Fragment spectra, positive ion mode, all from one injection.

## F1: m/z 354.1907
87.0446 100 C4H7O2+
95.0859 7 C7H11+
107.0857 7 C8H11+
117.0910 7 C6H13O2+
119.0858 7 C9H11+
189.1634 10 C14H21+
227.1425 8 C16H19O+
231.1379 10 C15H19O2+
245.1537 11 C16H21O2+
249.1847 11 C16H25O2+
255.1384 9 C17H19O2+ loss of CH9NO4
259.1329 8 C16H19O3+ loss of C2H9NO3
273.1488 23 C17H21O3+ loss of CH7NO3
273.1847 7
277.1424 7
278.2116 9
291.1591 24 C17H23O4+ loss of CH5NO2
301.1434 16 C18H21O4+ loss of 2 H2O + NH3
301.1798 10
319.1541 40 C18H23O5+ loss of H2O + NH3
319.1909 13
337.1642 36 C18H25O6+ loss of NH3
Interpretation: C18H28NO6+; most likely C18H24O6 as [M+NH4]+. No structure assigned. It comes off at 6.7 min.

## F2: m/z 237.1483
93.0703 8 C7H9+
95.0496 17 C6H7O+
95.0861 9 C7H11+
107.0859 9 C8H11+
109.0651 9 C7H9O+
109.1016 8 C8H13+
119.0857 16 C9H11+
121.1012 9 C9H13+
123.0806 27 C8H11O+
131.0857 11 C10H11+
135.0806 10 C9H11O+
135.1168 28 C10H15+
137.0961 25 C9H13O+
145.1012 8 C11H13+ loss of C3H8O3
159.1169 39 C12H15+ loss of C2H6O3
173.1326 13 C13H17+ loss of CH2O2 + H2O
177.1273 25 C12H17O+ loss of C2H4O2
179.1066 11 C11H15O2+ loss of C3H6O
191.1427 10 C13H19O+ loss of CH2O2
201.1273 11 C14H17O+ loss of 2 H2O
219.1377 100 C14H19O2+ loss of H2O
237.1474 60 precursor
Interpretation: Level 3: related to the [M+H]+ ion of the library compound, CC1=C(CCC(C)CC(=O)O)C2(C)CCCC(C)(C)C2C(=O)C1, with -C6H12 (-84.0939 Da). So [M+H]+ of C14H20O3. The scaffold is a hypothesis. It comes off at 6.8 min.

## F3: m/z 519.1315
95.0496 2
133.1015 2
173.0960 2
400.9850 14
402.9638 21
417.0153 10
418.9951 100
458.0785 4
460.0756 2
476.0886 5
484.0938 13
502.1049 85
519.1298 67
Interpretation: Unassigned. It comes off at 6.8 min.

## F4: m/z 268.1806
94.0656 5 C6H8N+
105.0700 1
107.0732 1
119.0606 5 C7H7N2+
120.0809 2 C8H10N+
122.0966 16 C8H12N+
130.0652 7 C9H8N+
132.0682 1
147.0916 9 C9H11N2+
150.1277 11 C10H16N+
187.1119 1
195.0922 1 C13H11N2+ loss of C4H11N
205.1223 1
233.1174 1
251.1277 1
251.1544 4 C17H19N2+ loss of NH3
268.1807 100 precursor
Interpretation: C17H22N3+; most likely C17H21N3 as [M+H]+. No structure assigned. It comes off at 6.8 min.
Structure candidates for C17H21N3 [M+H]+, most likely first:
1,2-bis(2-ethylphenyl)guanidine, CCc1ccccc1N=C(N)Nc1ccccc1CC: 0.19
something else: 0.81

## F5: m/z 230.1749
83.0860 3
85.0652 3
93.0703 3
95.0859 3
107.0858 5 C8H11+
109.1014 8 C8H13+
111.0807 7 C7H11O+
119.0856 8 C9H11+
121.1013 29 C9H13+
135.1168 8 C10H15+ loss of C2H9NO3
137.0960 41 C9H13O+ loss of C3H11NO2
149.1324 24 C11H17+ loss of CH7NO3
153.1272 4 C10H17O+ loss of C2H7NO2
155.1064 2
159.1168 5 C12H15+ loss of H9NO3
167.1430 3
177.1272 42 C12H17O+ loss of 2 H2O + NH3
195.1378 100 C12H19O2+ loss of H2O + NH3
213.1483 10 C12H21O3+ loss of NH3
Interpretation: C12H24NO3+; most likely C12H20O3 as [M+NH4]+. No structure assigned. Class: Lactones. It comes off at 6.8 min.

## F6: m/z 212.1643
79.0548 25 C6H7+
81.0704 88 C6H9+
83.0861 18 C6H11+
91.0547 18 C7H7+
93.0703 71 C7H9+
95.0859 25 C7H11+
97.0652 16 C6H9O+
107.0859 37 C8H11+
111.0808 14 C7H11O+
117.0701 13 C9H9+ loss of C3H13NO2
121.1014 31 C9H13+ loss of C3H9NO2
131.0856 16 C10H11+ loss of C2H11NO2
133.1012 20 C10H13+ loss of C2H9NO2
135.1168 30 C10H15+ loss of C2H7NO2
148.1202 13
149.1325 100 C11H17+ loss of CH5NO2
151.1115 11 C10H15O+ loss of C2H7NO
152.1151 41
159.1168 45 C12H15+ loss of 2 H2O + NH3
177.1274 22 C12H17O+ loss of H2O + NH3
195.1380 33 C12H19O2+ loss of NH3
212.1630 18 precursor
Interpretation: Composition C12H22NO2+; not identified further. It comes off at 6.8 min.

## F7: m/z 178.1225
86.0605 12 C4H8NO+ loss of C7H8
91.0546 4 C7H7+ loss of C4H9NO
93.0703 3
105.0339 6 C7H5O+ loss of C4H11N
109.0650 4 C7H9O+ loss of C4H7N
119.0493 95 C8H7O+ loss of C3H9N
136.0756 4
160.1205 2
178.1225 100 precursor
Interpretation: C11H16NO+; most likely C11H15NO as [M+H]+. No structure assigned. Class: Benzene and substituted derivatives. It comes off at 6.8 min.

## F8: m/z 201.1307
77.0062 5 C2H5OS+
79.0547 1 C6H7+
81.0704 8 C6H9+
83.0860 3 C6H11+
91.0217 2 C3H7OS+
91.0545 1 C7H7+
93.0704 2 C7H9+
95.0860 22 C7H11+
97.1015 1 C7H13+
105.0701 1 C8H9+ loss of C3H12OS
107.0858 2 C8H11+ loss of C3H10OS
109.1015 7 C8H13+ loss of C3H8OS
111.1172 2 C8H15+ loss of C3H6OS
119.0856 2 C9H11+ loss of C2H10OS
125.1327 2 C9H17+ loss of C2H4OS
128.1434 3
137.0959 1 C9H13O+ loss of C2H8S
137.1324 3 C10H17+ loss of CH4OS
145.1012 1
149.1326 1 C11H17+ loss of H4OS
151.1481 15 C11H19+ loss of H2OS
201.1306 100 precursor
Interpretation: Composition C11H21OS+; not identified further. It comes off at 6.9 min.

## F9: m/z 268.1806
105.0703 1
107.0731 1
120.0809 5 C8H10N+
122.0966 23 C8H12N+
130.0652 4 C9H8N+
132.0683 2
147.0916 16 C9H11N2+
148.0755 1
187.1116 1
205.1229 1
233.1180 1
233.1541 1
250.1513 1
251.1284 1
251.1538 7 C17H19N2+ loss of NH3
268.1807 100 precursor
Interpretation: C17H22N3+; most likely C17H21N3 as [M+H]+. No structure assigned. It comes off at 6.9 min.

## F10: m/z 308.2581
84.0814 6 C5H10N+
86.0607 6 C4H8NO+
87.0445 19 C4H7O2+
98.0605 17 C5H8NO+
102.0555 8 C4H8NO2+
104.0710 67 C4H10NO2+
107.0860 6 C8H11+
116.0708 43 C5H10NO2+
133.1011 10 C10H13+
152.1065 6 C9H14NO+
166.1590 6 C11H20N+
170.1174 40 C9H16NO2+
172.1331 43 C9H18NO2+
184.1331 20 C10H18NO2+
238.1802 39 C14H24NO2+ loss of C5H10
240.1956 88 C14H26NO2+ loss of C5H8
245.1541 6
273.1479 10
290.1773 9
291.1247 8
291.1585 10
308.2578 100 precursor
Interpretation: Composition C19H34NO2+; not identified further. It comes off at 6.9 min.

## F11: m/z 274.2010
81.0704 16 C6H9+
93.0702 13 C7H9+
95.0859 73 C7H11+
107.0858 14 C8H11+
109.1012 10 C8H13+
111.1172 12 C8H15+
115.0758 14 C6H11O2+
119.0856 31 C9H11+
133.1010 15 C10H13+
135.1168 93 C10H15+
145.1010 14 C11H13+
151.1480 24 C11H19+
161.1323 10 C12H17+
175.1480 100 C13H19+ loss of CH9NO4
193.1590 39 C13H21O+ loss of CH7NO3
203.1429 38 C14H19O+ loss of H9NO3
211.1693 42 C13H23O2+ loss of CH5NO2
216.0496 13
221.1537 47 C14H21O2+ loss of 2 H2O + NH3
239.1639 66 C14H23O3+ loss of H2O + NH3
256.2058 24
257.1749 35 C14H25O4+ loss of NH3
Interpretation: C14H28NO4+; most likely C14H24O4 as [M+NH4]+. No structure assigned. It comes off at 6.9 min.

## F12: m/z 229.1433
81.0705 29 C6H9+
91.0548 12 C7H7+
93.0705 8 C7H9+
95.0858 10 C7H11+
97.0652 10 C6H9O+
105.0702 18 C8H9+
107.0859 12 C8H11+
109.1014 8 C8H13+
111.0444 10
119.0857 24 C9H11+
121.1014 16 C9H13+
123.1171 19 C9H15+
133.1011 11 C10H13+ loss of C2H8O4
147.1167 100 C11H15+ loss of CH6O4
151.1116 8
152.1151 15
157.1011 21 C12H13+ loss of H8O4
165.1274 52 C11H17O+ loss of CH2O2 + H2O
175.1119 24 C12H15O+ loss of 3 H2O
193.1220 11 C12H17O2+ loss of 2 H2O
211.1322 14
229.1430 84 precursor
Interpretation: Tentative: FA 12:2;O2 (C12H20O4, [M+H]+). It comes off at 6.9 min.

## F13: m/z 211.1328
81.0704 5 C6H9+
93.0704 4 C7H9+
95.0860 6 C7H11+
99.0444 9 C5H7O2+
105.0702 4
107.0858 13 C8H11+
109.0651 4
109.1014 7 C8H13+
115.0756 4 C6H11O2+ loss of C6H8O
119.0857 19 C9H11+ loss of C3H8O3
121.1013 6 C9H13+ loss of C3H6O3
123.0806 12 C8H11O+ loss of C4H8O2
123.1170 16 C9H15+ loss of C3H4O3
133.1012 12 C10H13+ loss of C2H6O3
135.1169 14 C10H15+ loss of C2H4O3
147.1168 31 C11H15+ loss of CH2O2 + H2O
151.1117 100 C10H15O+ loss of C2H4O2
165.1274 9 C11H17O+ loss of CH2O2
175.1118 11 C12H15O+ loss of 2 H2O
175.1481 7
193.1223 18 C12H17O2+ loss of H2O
211.1331 7 precursor
Interpretation: C12H19O3+; most likely C12H18O3 as [M+H]+. No structure assigned. It comes off at 7.0 min.

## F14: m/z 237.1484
81.0704 17 C6H9+
83.0497 22
93.0703 15 C7H9+
95.0860 15 C7H11+
97.0652 13 C6H9O+
107.0858 19 C8H11+
109.1014 13 C8H13+
111.0444 100 C6H7O2+
119.0857 25 C9H11+
121.1014 32 C9H13+
123.0807 15 C8H11O+
131.0857 13 C10H11+
133.1012 20 C10H13+
137.0962 22 C9H13O+
159.1169 35 C12H15+ loss of C2H6O3
173.1323 22 C13H17+ loss of CH2O2 + H2O
177.1274 21 C12H17O+ loss of C2H4O2
179.1066 33 C11H15O2+ loss of C3H6O
191.1428 24
201.1277 18 C14H17O+ loss of 2 H2O
219.1378 53 C14H19O2+ loss of H2O
237.1477 68 precursor
Interpretation: Level 3: related to the [M+H]+ ion of 7-methylidene-10-oxo-4-propan-2-ylundec-5-enoic acid, C=C(C=CC(CCC(=O)O)C(C)C)CCC(C)=O, with -CH4 (-16.0313 Da). That gives C14H20O3 ([M+H]+). The formula is firmer than the structure. It comes off at 7.0 min.

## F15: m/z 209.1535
81.0705 27 C6H9+
85.0654 22 C5H9O+
93.0703 64 C7H9+
95.0860 29 C7H11+
99.0445 48 C5H7O2+
99.0809 68 C6H11O+
105.0702 47 C8H9+
107.0859 50 C8H11+
109.1015 27 C8H13+
119.0857 63 C9H11+ loss of C4H10O2
121.1014 33 C9H13+ loss of C4H8O2
125.0962 73 C8H13O+ loss of C5H8O
131.0856 52 C10H11+ loss of C3H10O2
133.1012 100 C10H13+ loss of C3H8O2
149.0420 23
149.1325 41 C11H17+ loss of C2H4O2
151.1117 72 C10H15O+ loss of C3H6O
153.0910 27 C9H13O2+ loss of C4H8
163.0576 47
173.1325 51 C13H17+ loss of 2 H2O
191.1430 30 C13H19O+ loss of H2O
209.1530 31 precursor
Interpretation: Composition C13H21O2+; not identified further. It comes off at 7.0 min.

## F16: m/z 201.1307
77.0062 10 C2H5OS+
81.0705 7 C6H9+
83.0861 4 C6H11+
91.0217 2 C3H7OS+
93.0703 1
95.0860 20 C7H11+
97.1016 2 C7H13+
105.0372 1 C4H9OS+ loss of C7H12
107.0859 1
109.1015 5 C8H13+ loss of C3H8OS
111.1170 1 C8H15+ loss of C3H6OS
125.1326 4 C9H17+ loss of C2H4OS
128.1434 1
137.1325 5 C10H17+ loss of CH4OS
151.1481 12 C11H19+ loss of H2OS
155.1427 1
159.1165 1
186.1039 3
201.1306 100 precursor
Interpretation: Composition C11H21OS+; not identified further. It comes off at 7.1 min.

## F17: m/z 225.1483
81.0704 13 C6H9+
85.0654 13 C5H9O+
93.0704 12 C7H9+
95.0860 17 C7H11+
99.0445 20 C5H7O2+
105.0702 18 C8H9+
107.0859 37 C8H11+
109.0652 19 C7H9O+
109.1015 100 C8H13+
119.0857 18 C9H11+
121.1013 27 C9H13+
123.0807 11 C8H11O+
131.0856 9 C10H11+ loss of C3H10O3
147.1168 41 C11H15+ loss of C2H6O3
149.0961 39 C10H13O+ loss of C3H8O2
161.1324 19 C12H17+ loss of CH2O2 + H2O
165.1273 50 C11H17O+ loss of C2H4O2
167.1066 16 C10H15O2+ loss of C3H6O
179.1431 9 C12H19O+ loss of CH2O2
189.1273 19 C13H17O+ loss of 2 H2O
207.1380 30 C13H19O2+ loss of H2O
225.1481 29 precursor
Interpretation: Composition C13H21O3+; not identified further. May be an in-source fragment. It comes off at 7.1 min.

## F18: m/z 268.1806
91.0578 1
94.0653 1
107.0733 1
107.0858 1 C8H11+
120.0810 3 C8H10N+
122.0966 25 C8H12N+
123.0805 1
130.0652 7 C9H8N+
147.0916 17 C9H11N2+
169.0859 1
170.0894 2
187.1119 1
193.0861 1
205.1226 2
215.1065 1
232.1409 1
233.1174 2
233.1538 1
250.1516 2
251.1276 2
251.1548 6 C17H19N2+ loss of NH3
268.1808 100 precursor
Interpretation: C17H22N3+; most likely C17H21N3 as [M+H]+. No structure assigned. Class: Benzene and substituted derivatives. It comes off at 7.1 min.
Structure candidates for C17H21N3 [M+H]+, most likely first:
1,2-bis(2-ethylphenyl)guanidine, CCc1ccccc1N=C(N)Nc1ccccc1CC: 0.10
something else: 0.90

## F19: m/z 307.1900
107.0858 13 C8H11+
109.0651 25 C7H9O+
109.1015 12 C8H13+
119.0859 14 C9H11+
123.0807 21 C8H11O+
125.0963 11 C8H13O+
133.1014 12 C10H13+
141.0546 12 C7H9O3+
145.1010 14 C11H13+
151.0753 100 C9H11O2+
157.1011 12 C12H13+
159.1169 14 C12H15+
187.1117 16 C13H15O+
189.1274 34 C13H17O+
207.1378 41 C13H19O2+
231.1379 32 C15H19O2+ loss of C3H8O2
243.1379 13 C16H19O2+ loss of C2H8O2
249.1487 23 C15H21O3+ loss of C3H6O
271.1692 15 C18H23O2+ loss of 2 H2O
289.1436 13
289.1796 31 C18H25O3+ loss of H2O
307.1896 87 precursor
Interpretation: Composition C18H27O4+; not identified further. It comes off at 7.1 min.

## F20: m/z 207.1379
91.0546 19 C7H7+
93.0703 31 C7H9+
95.0496 20 C6H7O+
99.0446 17 C5H7O2+
105.0703 30 C8H9+
107.0858 47 C8H11+
109.0652 22 C7H9O+ loss of C6H10O
109.1016 23 C8H13+ loss of C5H6O2
119.0856 43 C9H11+ loss of C4H8O2
121.1013 35 C9H13+ loss of C4H6O2
123.0806 32 C8H11O+ loss of C5H8O
133.1013 32 C10H13+ loss of C3H6O2
137.0962 17 C9H13O+ loss of C4H6O
147.0806 18 C10H11O+ loss of C3H8O
147.1168 58 C11H15+ loss of C2H4O2
149.0961 61 C10H13O+ loss of C3H6O
151.0750 27 C9H11O2+ loss of C4H8
161.0963 19 C11H13O+ loss of C2H6O
161.1324 44 C12H17+ loss of CH2O2
165.1272 54 C11H17O+ loss of C2H2O
189.1272 75 C13H17O+ loss of H2O
207.1376 100 precursor
Interpretation: Composition C13H19O2+; not identified further. It comes off at 7.1 min.

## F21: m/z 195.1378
79.0548 21 C6H7+
81.0704 21 C6H9+
89.0601 18
91.0546 32 C7H7+
93.0703 40 C7H9+
95.0496 69 C6H7O+
95.0860 15 C7H11+
97.0653 23 C6H9O+ loss of C6H10O
107.0858 32 C8H11+ loss of C4H8O2
111.0807 28 C7H11O+ loss of C5H8O
117.0700 15 C9H9+ loss of C3H10O2
119.0857 100 C9H11+ loss of C3H8O2
121.1013 33 C9H13+ loss of C3H6O2
133.1012 24 C10H13+ loss of C2H6O2
135.0804 18 C9H11O+ loss of C3H8O
135.1168 70 C10H15+ loss of C2H4O2
137.0961 66 C9H13O+ loss of C3H6O
149.0959 16 C10H13O+ loss of C2H6O
149.1324 23 C11H17+ loss of CH2O2
159.1167 39 C12H15+ loss of 2 H2O
177.1272 58 C12H17O+ loss of H2O
195.1382 66 precursor
Interpretation: Composition C12H19O2+; not identified further. It comes off at 7.1 min.

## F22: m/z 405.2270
157.1012 4 C12H13+
159.0807 3
185.0961 10 C13H13O+
203.1067 100 C13H15O2+
215.1069 3
267.1743 4 C19H23O+
285.1847 5 C19H25O2+
331.1906 2
387.2169 25 C23H31O5+ loss of H2O
405.2277 5 precursor
Interpretation: Composition C23H33O6+; not identified further. It comes off at 7.2 min.

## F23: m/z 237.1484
81.0703 10 C6H9+
95.0860 10 C7H11+
107.0859 10 C8H11+
109.1015 7 C8H13+
119.0857 10 C9H11+
121.1013 11 C9H13+
123.0806 12 C8H11O+
133.1013 10 C10H13+
137.0961 63 C9H13O+
145.1011 7 C11H13+ loss of C3H8O3
159.1166 14 C12H15+ loss of C2H6O3
161.0960 7 C11H13O+ loss of C3H8O2
161.1324 7 C12H17+ loss of C2H4O3
173.1328 12 C13H17+ loss of CH2O2 + H2O
177.1275 17 C12H17O+ loss of C2H4O2
179.1066 100 C11H15O2+ loss of C3H6O
189.1273 12 C13H17O+ loss of CH4O2
191.1432 13 C13H19O+ loss of CH2O2
201.1270 8 C14H17O+ loss of 2 H2O
207.1382 18 C13H19O2+ loss of CH2O
219.1379 28 C14H19O2+ loss of H2O
237.1479 32 precursor
Interpretation: C14H21O3+; most likely C14H20O3 as [M+H]+. No structure assigned. It comes off at 7.2 min.
Structure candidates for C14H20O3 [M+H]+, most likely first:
CC(=O)C=C(C)C12OOC(C=C1C)CC2(C)C: 0.39
CC(=O)C=C(C)C12OC1(C)C1OC1CC2(C)C: 0.07
CC(=O)C=CC12OC1(C)C1(CCC2(C)C)CO1: 0.05
something else: 0.49

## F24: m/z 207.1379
81.0706 22 C6H9+
93.0704 22 C7H9+
95.0861 27 C7H11+
105.0703 40 C8H9+
107.0859 35 C8H11+
109.0651 22 C7H9O+ loss of C6H10O
119.0859 55 C9H11+ loss of C4H8O2
121.1014 39 C9H13+ loss of C4H6O2
123.0805 28 C8H11O+ loss of C5H8O
133.1013 29 C10H13+ loss of C3H6O2
139.1117 36 C9H15O+ loss of C4H4O
147.0806 44 C10H11O+ loss of C3H8O
147.1170 56 C11H15+ loss of C2H4O2
149.0963 32 C10H13O+ loss of C3H6O
161.0963 29 C11H13O+ loss of C2H6O
161.1325 67 C12H17+ loss of CH2O2
165.0909 23 C10H13O2+ loss of C3H6
165.1272 26 C11H17O+ loss of C2H2O
171.1167 27 C13H15+ loss of 2 H2O
189.0913 31
189.1273 100 C13H17O+ loss of H2O
207.1374 88 precursor
Interpretation: Composition C13H19O2+; not identified further. It comes off at 7.2 min.

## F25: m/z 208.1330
84.9602 9
100.0761 11 C5H10NO+
102.9706 2
135.0441 90 C8H7O2+ loss of C4H11N
143.9967 3
208.1330 100 precursor
Interpretation: Composition C12H18NO2+; not identified further. It comes off at 7.3 min.

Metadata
Source given for the study: environmental samples
Mass spectrometer: Q Exactive
Preparation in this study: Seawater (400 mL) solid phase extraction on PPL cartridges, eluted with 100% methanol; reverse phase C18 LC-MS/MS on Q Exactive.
Sample metadata: setting: reef; method: C18 reverse phase, Q Exactive; material: seawater dissolved organic matter; depth (m): 10; extract: solid phase extraction (PPL), methanol elution
Study: DOM samples from Aruba 2019
MassIVE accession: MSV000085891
